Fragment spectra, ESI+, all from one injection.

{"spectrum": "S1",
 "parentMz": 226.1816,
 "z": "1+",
 "ms2": [[79.0553, 50, "C6H7+"], [81.0704, 72, "C6H9+"], [82.0631, 13], [83.0471, 12], [83.0856, 75, "C6H11+"], [91.0536, 33, "C7H7+"], [93.0698, 28, "C7H9+"], [95.0862, 45, "C7H11+"], [96.0837, 20], [97.0673, 20], [97.1023, 40, "C7H13+"], [99.0795, 18, "C6H11O+"], [100.0742, 10], [107.0864, 18, "C8H11+"], [110.0984, 23], [111.0770, 11], [116.9716, 16], [121.1020, 27, "C9H13+"], [134.1085, 11, "C10H14+•"], [147.1180, 10, "C11H15+ (C2H9NO2 lost)"], [156.1735, 19], [163.1496, 26], [180.1773, 47], [181.1615, 10], [198.1885, 16], [208.1700, 23, "C13H22NO+ (H2O lost)"], [210.1858, 14], [226.1819, 100, "C13H24NO2+ (precursor)"]]}
Ion formula C13H24NO2+; adduct and structure open. tR 2.8 min.

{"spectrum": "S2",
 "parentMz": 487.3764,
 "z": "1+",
 "ms2": [[79.0543, 11, "C6H7+"], [81.0701, 20, "C6H9+"], [83.0855, 31, "C6H11+"], [93.0695, 15, "C7H9+"], [95.0865, 15, "C7H11+"], [96.0869, 4], [97.0652, 9, "C6H9O+"], [97.1014, 18, "C7H13+"], [100.0763, 6, "C5H10NO+"], [107.0853, 12, "C8H11+"], [109.0993, 5], [111.0805, 7, "C7H11O+"], [114.0919, 8, "C6H12NO+"], [121.1013, 14, "C9H13+"], [125.0966, 5, "C8H13O+"], [138.1288, 7, "C9H16N+"], [156.1754, 5, "C10H22N+"], [163.1485, 17, "C12H19+"], [173.1344, 7], [180.1747, 26, "C12H22N+"], [181.1609, 10], [198.1869, 18, "C12H24NO+"], [208.1697, 14, "C13H22NO+"], [209.1528, 4, "C13H21O2+"], [226.1808, 100, "C13H24NO2+"], [226.2175, 5, "C14H28NO+"], [227.1844, 16], [244.1921, 16, "C13H26NO3+"]]}
Ion formula C26H51N2O6+; adduct and structure open. Likely class: Fatty Acyls. tR 2.8 min.

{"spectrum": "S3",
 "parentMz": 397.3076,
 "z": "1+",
 "ms2": [[79.0537, 8, "C6H7+"], [81.0698, 37, "C6H9+"], [83.0850, 21, "C6H11+"], [91.0543, 10, "C7H7+"], [93.0699, 30, "C7H9+"], [95.0856, 31, "C7H11+"], [105.0693, 8, "C8H9+"], [109.1015, 12, "C8H13+"], [119.0834, 9], [121.1008, 12, "C9H13+"], [123.1181, 9, "C9H15+"], [137.0976, 10], [154.1244, 93], [168.1407, 40], [171.1503, 23, "C9H19N2O+"], [182.1546, 45, "C11H20NO+"], [185.1664, 15, "C10H21N2O+"], [196.1687, 37, "C12H22NO+"], [199.1812, 12, "C11H23N2O+"], [210.1867, 100, "C13H24NO+"], [211.1903, 7], [224.2051, 8], [227.2095, 15], [361.2789, 7], [363.2301, 12], [379.2956, 13, "C22H39N2O3+ (H2O lost)"], [380.2789, 9, "C22H38NO4+ (NH3 lost)"], [397.3060, 19, "C22H41N2O4+ (precursor)"]]}
Ion formula C22H41N2O4+; adduct and structure open. tR 2.9 min.

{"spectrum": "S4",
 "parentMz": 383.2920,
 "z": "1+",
 "ms2": [[79.0555, 20, "C6H7+"], [81.0704, 31, "C6H9+"], [85.0274, 18, "C4H5O2+"], [93.0702, 28, "C7H9+"], [94.0749, 8], [95.0853, 36, "C7H11+"], [96.0883, 7], [105.0462, 8], [105.0714, 9], [121.1018, 8, "C9H13+"], [125.0914, 8], [133.1008, 12, "C10H13+"], [136.1138, 10], [139.1109, 12, "C9H15O+"], [147.1187, 8], [154.1243, 24], [155.1290, 8], [168.1400, 47], [171.1480, 9], [182.1540, 100, "C11H20NO+"], [185.1673, 10], [196.1709, 76, "C12H22NO+"], [199.1824, 12], [210.1843, 13, "C13H24NO+"], [213.1985, 14], [229.1088, 17], [348.2514, 11, "C21H34NO3+ (H2O + NH3 lost)"], [383.2920, 25, "C21H39N2O4+ (precursor)"]]}
Ion formula C21H39N2O4+; adduct and structure open. tR 2.9 min.

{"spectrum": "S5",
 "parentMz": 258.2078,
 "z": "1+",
 "ms2": [[79.0550, 29, "C6H7+"], [81.0696, 46, "C6H9+"], [83.0851, 62, "C6H11+"], [84.0791, 14], [85.0638, 12, "C5H9O+"], [86.0953, 16, "C5H12N+"], [88.0757, 12, "C4H10NO+"], [91.0523, 29], [93.0682, 43], [95.0859, 55, "C7H11+"], [97.0639, 15, "C6H9O+"], [97.0988, 16], [100.0776, 31], [105.0428, 19], [107.0852, 28, "C8H11+"], [109.1012, 31, "C8H13+"], [118.0650, 11, "C8H8N+"], [121.1018, 36, "C9H13+"], [170.1869, 13], [177.1637, 22, "C13H21+ (CH7NO3 lost)"], [178.1664, 13], [194.1897, 30, "C13H24N+ (CH2O2 + H2O lost)"], [204.1708, 13], [212.2005, 36, "C13H26NO+ (CH2O2 lost)"], [222.1856, 31, "C14H24NO+ (2 H2O lost)"], [240.1960, 100, "C14H26NO2+ (H2O lost)"], [241.1972, 29], [258.2112, 12]]}
C14H28NO3+; most likely C14H27NO3 as [M+H]+. No structure assigned. tR 3.0 min.
Chance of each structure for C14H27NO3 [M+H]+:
- 14-amino-14-oxotetradecanoic acid, NC(=O)CCCCCCCCCCCCC(=O)O (in silico) (15%)
- other (85%)

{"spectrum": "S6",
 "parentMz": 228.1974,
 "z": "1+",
 "ms2": [[79.0546, 34, "C6H7+"], [81.0700, 97, "C6H9+"], [82.0744, 4], [83.0850, 39, "C6H11+"], [85.0631, 4], [85.1044, 4], [86.0585, 3], [91.0534, 11, "C7H7+"], [93.0701, 24, "C7H9+"], [95.0483, 5, "C6H7O+"], [95.0855, 100, "C7H11+"], [96.0884, 9], [97.0630, 4], [105.0453, 4], [105.0685, 7], [107.0847, 3], [109.1033, 20], [119.0585, 4], [119.0845, 9, "C9H11+"], [123.1185, 6], [137.0963, 5], [147.1164, 5, "C11H15+ (C2H11NO2 lost)"], [149.1322, 5, "C11H17+ (C2H9NO2 lost)"], [175.1487, 10, "C13H19+ (2 H2O + NH3 lost)"], [176.1603, 4], [193.1583, 8, "C13H21O+ (H2O + NH3 lost)"], [211.1688, 13, "C13H23O2+ (NH3 lost)"], [212.1644, 4, "C12H22NO2+ (CH4 lost)"]]}
Ion formula C13H26NO2+; adduct and structure open. tR 3.0 min.

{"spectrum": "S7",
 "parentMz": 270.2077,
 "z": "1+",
 "ms2": [[79.0540, 48, "C6H7+"], [81.0698, 62, "C6H9+"], [83.0874, 17], [85.0660, 17, "C5H9O+"], [91.0550, 100, "C7H7+"], [93.0694, 61, "C7H9+"], [95.0482, 21, "C6H7O+"], [95.0858, 77, "C7H11+"], [96.0895, 7], [105.0453, 27], [105.0671, 30], [107.0844, 27, "C8H11+"], [109.0662, 9], [109.1034, 24], [117.0708, 10, "C9H9+"], [119.0839, 27], [120.0913, 10], [121.1013, 9, "C9H13+"], [123.0812, 17, "C8H11O+"], [133.1007, 13, "C10H13+"], [137.0980, 11], [147.0757, 10], [147.1142, 8], [149.0890, 9], [199.1498, 16, "C15H19+ (H9NO3 lost)"], [235.1677, 35], [236.1758, 10, "C15H24O2+•"], [252.1957, 9, "C15H26NO2+ (H2O lost)"]]}
Ion formula C15H28NO3+; adduct and structure open. tR 3.0 min.

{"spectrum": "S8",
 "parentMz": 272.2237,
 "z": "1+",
 "ms2": [[79.0544, 72, "C6H7+"], [81.0708, 41, "C6H9+"], [82.0653, 18, "C5H8N+"], [83.0502, 11, "C5H7O+"], [83.0856, 73, "C6H11+"], [91.0543, 32, "C7H7+"], [93.0698, 73, "C7H9+"], [95.0852, 76, "C7H11+"], [97.0661, 29, "C6H9O+"], [97.0998, 28], [100.0764, 20, "C5H10NO+"], [107.0850, 32, "C8H11+"], [109.1043, 20], [121.1009, 36, "C9H13+"], [123.1172, 11, "C9H15+"], [138.1276, 11, "C9H16N+"], [149.1347, 14], [153.1267, 13, "C10H17O+"], [191.1787, 26, "C14H23+ (CH7NO3 lost)"], [208.2105, 17], [209.1877, 13], [226.2130, 11], [236.2015, 13, "C15H26NO+ (2 H2O lost)"], [237.1899, 11], [254.2103, 100, "C15H28NO2+ (H2O lost)"], [254.2471, 24], [255.2158, 16], [255.2542, 10]]}
C15H30NO3+; most likely C15H29NO3 as [M+H]+. No structure assigned. Likely class: Fatty Acyls. tR 3.1 min.
Chance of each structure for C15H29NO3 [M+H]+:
- 15-amino-15-oxopentadecanoic acid, NC(=O)CCCCCCCCCCCCCC(=O)O (in silico) (13%)
- other (87%)

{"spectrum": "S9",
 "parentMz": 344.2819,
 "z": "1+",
 "ms2": [[79.0537, 6, "C6H7+"], [80.0507, 4, "C5H6N+"], [81.0666, 5], [83.0842, 6], [85.0284, 100, "C4H5O2+"], [85.0956, 5], [91.0538, 6, "C7H7+"], [95.0393, 3], [95.0858, 7, "C7H11+"], [107.0459, 4], [107.0842, 5], [119.0012, 3], [120.0897, 4], [134.0558, 4], [135.0801, 5, "C9H11O+"], [144.1040, 6], [147.0800, 4], [147.1217, 3], [155.0942, 4], [156.9978, 7], [185.1725, 5], [194.8550, 4], [196.1685, 5, "C12H22NO+"], [239.1547, 4], [240.2367, 10], [281.9529, 4], [326.1945, 3], [344.2794, 18, "C19H38NO4+ (precursor)"]]}
Ion formula C19H38NO4+; adduct and structure open. Likely class: Fatty Acyls. tR 3.2 min.

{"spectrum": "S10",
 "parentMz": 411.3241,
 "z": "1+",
 "ms2": [[79.0538, 21, "C6H7+"], [81.0699, 70, "C6H9+"], [83.0837, 21], [84.0846, 17], [85.0283, 87, "C4H5O2+"], [91.0555, 27, "C7H7+"], [93.0715, 25], [95.0858, 65, "C7H11+"], [107.0845, 21, "C8H11+"], [109.1012, 22, "C8H13+"], [118.1281, 14], [154.1208, 25], [168.1391, 86, "C10H18NO+"], [171.1469, 18], [182.1549, 59, "C11H20NO+"], [183.1530, 14], [185.1677, 23], [196.1714, 78], [199.1789, 24], [210.1850, 39, "C13H24NO+"], [213.2017, 21], [223.2227, 16], [224.2021, 100, "C14H26NO+"], [241.2246, 21], [376.2848, 35, "C23H38NO3+ (H2O + NH3 lost)"], [393.3110, 14, "C23H41N2O3+ (H2O lost)"], [409.2169, 18], [411.3229, 21, "C23H43N2O4+ (precursor)"]]}
Tentative composition C23H43N2O4+. This ion alone may not settle the call. tR 3.2 min.

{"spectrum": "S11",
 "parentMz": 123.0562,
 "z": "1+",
 "ms2": [[78.0339, 18, "C5H4N+ (CH3NO lost)"], [80.0493, 100, "C5H6N+ (HNCO lost)"], [81.0529, 3], [96.0453, 16, "C5H6NO+ (HCN lost)"], [106.0294, 7, "C6H4NO+ (NH3 lost)"], [123.0549, 93, "C6H7N2O+ (precursor)"]]}
Ion formula C6H7N2O+; adduct and structure open. tR 3.2 min.

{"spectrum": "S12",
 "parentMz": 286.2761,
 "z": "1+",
 "ms2": [[77.0386, 12, "C6H5+"], [79.0540, 21, "C6H7+"], [81.0707, 12, "C6H9+"], [82.0666, 16], [84.0876, 7], [94.0652, 8, "C6H8N+"], [95.0776, 23], [100.0759, 7, "C5H10NO+"], [105.0712, 14, "C8H9+"], [107.0519, 9], [109.0886, 9], [110.0608, 10], [117.0735, 7], [123.1228, 10], [124.0879, 13], [139.1030, 10], [144.9929, 8], [149.1362, 10], [170.9156, 7], [173.8024, 11], [181.0570, 10], [225.1542, 10], [238.2557, 14], [250.1946, 8], [250.2521, 20, "C17H32N+ (2 H2O lost)"], [268.2313, 9], [268.2630, 100, "C17H34NO+ (H2O lost)"], [269.2656, 8]]}
Ion formula C17H36NO2+; adduct and structure open. tR 3.3 min.

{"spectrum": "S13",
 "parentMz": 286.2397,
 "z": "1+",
 "ms2": [[79.0548, 32, "C6H7+"], [81.0707, 56, "C6H9+"], [83.0475, 15], [83.0852, 81, "C6H11+"], [88.0741, 11], [91.0581, 16], [93.0721, 25], [95.0865, 30, "C7H11+"], [96.0954, 10], [97.0634, 11], [97.1006, 21, "C7H13+"], [107.0854, 18, "C8H11+"], [109.0988, 18], [121.0996, 12], [135.1155, 20], [137.1323, 12, "C10H17+"], [138.1297, 25], [150.0978, 12], [153.1292, 12], [205.1898, 12], [210.1834, 9], [222.2187, 22], [224.2032, 11], [240.2329, 28, "C15H30NO+ (CH2O2 lost)"], [250.2178, 25, "C16H28NO+ (2 H2O lost)"], [251.2017, 15, "C16H27O2+ (H2O + NH3 lost)"], [268.2275, 100, "C16H30NO2+ (H2O lost)"], [269.2306, 19]]}
C16H32NO3+; most likely C16H31NO3 as [M+H]+. No structure assigned. tR 3.3 min.

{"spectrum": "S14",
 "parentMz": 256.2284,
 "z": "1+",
 "ms2": [[79.0541, 42, "C6H7+"], [81.0712, 76, "C6H9+"], [83.0839, 13], [87.0814, 17, "C5H11O+"], [95.0866, 100, "C7H11+"], [96.0894, 30], [102.0889, 16], [105.0433, 13], [109.1021, 30, "C8H13+"], [119.0862, 33, "C9H11+"], [121.1029, 15], [124.1185, 12], [128.0175, 15], [129.0740, 16], [135.1166, 15, "C10H15+"], [138.1026, 19], [153.0712, 14], [154.9658, 12], [171.2052, 14], [180.1762, 15, "C12H22N+ (C3H8O2 lost)"], [189.0950, 13], [203.1790, 15, "C15H23+ (2 H2O + NH3 lost)"], [219.1075, 15], [223.0232, 16], [233.8974, 16], [245.9812, 16], [254.0559, 19], [256.2274, 15, "C15H30NO2+ (precursor)"]]}
Ion formula C15H30NO2+; adduct and structure open. tR 3.4 min.

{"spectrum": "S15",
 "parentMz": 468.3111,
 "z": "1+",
 "ms2": [[86.0970, 39, "C5H12N+"], [87.1013, 3], [98.9852, 11, "H4O4P+"], [104.1069, 4, "C5H14NO+"], [125.0002, 43, "C2H6O4P+"], [125.0718, 3], [166.0623, 2], [184.0739, 100, "C5H15NO4P+"], [185.0765, 5], [208.1448, 2], [209.1285, 4], [218.1284, 2], [275.1774, 3], [292.2040, 7, "C14H31NO3P+"], [293.1808, 2], [302.1879, 2], [376.2609, 22, "C19H39NO4P+ (C3H8O3 lost)"], [377.2626, 9], [378.2656, 2], [468.3146, 2]]}
Fragments are those of a lysophosphatidylcholine. Mass fits LPC 14:0, C22H46NO7P, as [M+H]+. tR 3.4 min.

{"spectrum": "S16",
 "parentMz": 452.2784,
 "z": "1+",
 "ms2": [[81.0702, 9, "C6H9+"], [83.0860, 12, "C6H11+"], [86.0987, 10], [93.0704, 13, "C7H9+"], [95.0843, 14], [97.0992, 6], [98.9835, 14, "H4O4P+"], [104.1069, 8, "C5H14NO+"], [109.1020, 7, "C8H13+"], [121.1016, 15, "C9H13+"], [123.0536, 6], [124.9991, 17, "C2H6O4P+"], [135.1163, 6, "C10H15+"], [137.0597, 8, "C8H9O2+"], [145.0216, 5], [184.0733, 8, "C5H15NO4P+"], [208.1427, 7], [210.1866, 11, "C13H24NO+"], [238.2277, 5], [280.2630, 15, "C18H34NO+"], [292.2063, 6], [311.2583, 100, "C19H35O3+"], [312.2602, 13], [313.2664, 6], [376.2581, 22], [390.2707, 8], [410.2225, 6], [452.2748, 17, "C21H43NO7P+ (precursor)"]]}
Ion formula C21H43NO7P+; adduct and structure open. Likely class: Glycerophospholipids. tR 3.5 min.

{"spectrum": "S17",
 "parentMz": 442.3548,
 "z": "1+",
 "ms2": [[79.0552, 2], [81.0707, 6, "C6H9+"], [84.0824, 4], [85.0283, 100, "C4H5O2+"], [91.0553, 4, "C7H7+"], [93.0693, 2], [95.0857, 9, "C7H11+"], [144.1016, 6, "C7H14NO2+"], [145.0515, 3], [238.2162, 2], [378.2650, 2], [442.3536, 42, "C25H48NO5+ (precursor)"]]}
acylcarnitine; CAR 18:1;O; C25H47NO5; [M+H]+. tR 3.6 min.

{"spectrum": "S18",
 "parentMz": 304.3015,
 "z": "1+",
 "ms2": [[91.0546, 100, "C7H7+"], [92.0573, 5], [212.2386, 13, "C14H30N+ (C7H8 lost)"], [304.3011, 18, "C21H38N+ (precursor)"]]}
[M]+ of C21H38N: Benzododecinium, CCCCCCCCCCCC[N+](C)(C)Cc1ccccc1, or an isomer much like it. Likely class: Benzene and substituted derivatives. tR 3.6 min.
Chance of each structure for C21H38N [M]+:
- Benzododecinium, CCCCCCCCCCCC[N+](C)(C)Cc1ccccc1 (96%)
- other (4%)

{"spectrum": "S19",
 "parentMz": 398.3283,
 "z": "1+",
 "ms2": [[79.0552, 3], [81.0707, 2], [83.0862, 3], [84.0809, 3], [85.0286, 100, "C4H5O2+"], [86.0317, 4], [93.0703, 3], [144.1031, 4], [398.3270, 26, "C23H44NO4+ (precursor)"]]}
C23H44NO4+; most likely C23H44NO4 as [M]+. No structure assigned. Likely class: Fatty Acyls. tR 3.6 min.

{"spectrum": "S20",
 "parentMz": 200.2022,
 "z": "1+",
 "ms2": [[81.0701, 1, "C6H9+"], [83.0868, 3, "C6H11+"], [86.0909, 1], [88.0759, 14, "C4H10NO+"], [89.0748, 1], [95.0842, 1], [96.0768, 1], [102.0909, 6, "C5H12NO+ (C7H14 lost)"], [103.0952, 2], [116.1062, 3, "C6H14NO+ (C6H12 lost)"], [117.1099, 1], [125.0945, 1], [128.1074, 1, "C7H14NO+ (C5H12 lost)"], [130.1242, 3], [156.1702, 1], [170.9617, 1], [183.1740, 1, "C12H23O+ (NH3 lost)"], [200.2012, 100, "C12H26NO+ (precursor)"]]}
C12H26NO+; most likely C12H25NO as [M+H]+. No structure assigned. tR 3.7 min.
Chance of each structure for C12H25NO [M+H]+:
- Dodecanamide, CCCCCCCCCCCC(N)=O (44%)
- N,N-Dimethyldecanamide, CCCCCCCCCC(=O)N(C)C (5%)
- other (51%)

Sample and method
Sample origin: Mus musculus
Acquired on: maXis
Study design: Mice were infected with Leishmania major in the footpad, and infected and uninfected footpad tissue was collected to profile host metabolite changes in cutaneous leishmaniasis. Tissue was extracted with aqueous and organic solvents and analysed by untargeted LC-MS/MS.
Preparation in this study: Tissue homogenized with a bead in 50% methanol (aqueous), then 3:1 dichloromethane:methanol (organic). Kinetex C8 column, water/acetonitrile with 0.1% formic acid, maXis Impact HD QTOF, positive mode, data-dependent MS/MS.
Material: footpad tissue
Data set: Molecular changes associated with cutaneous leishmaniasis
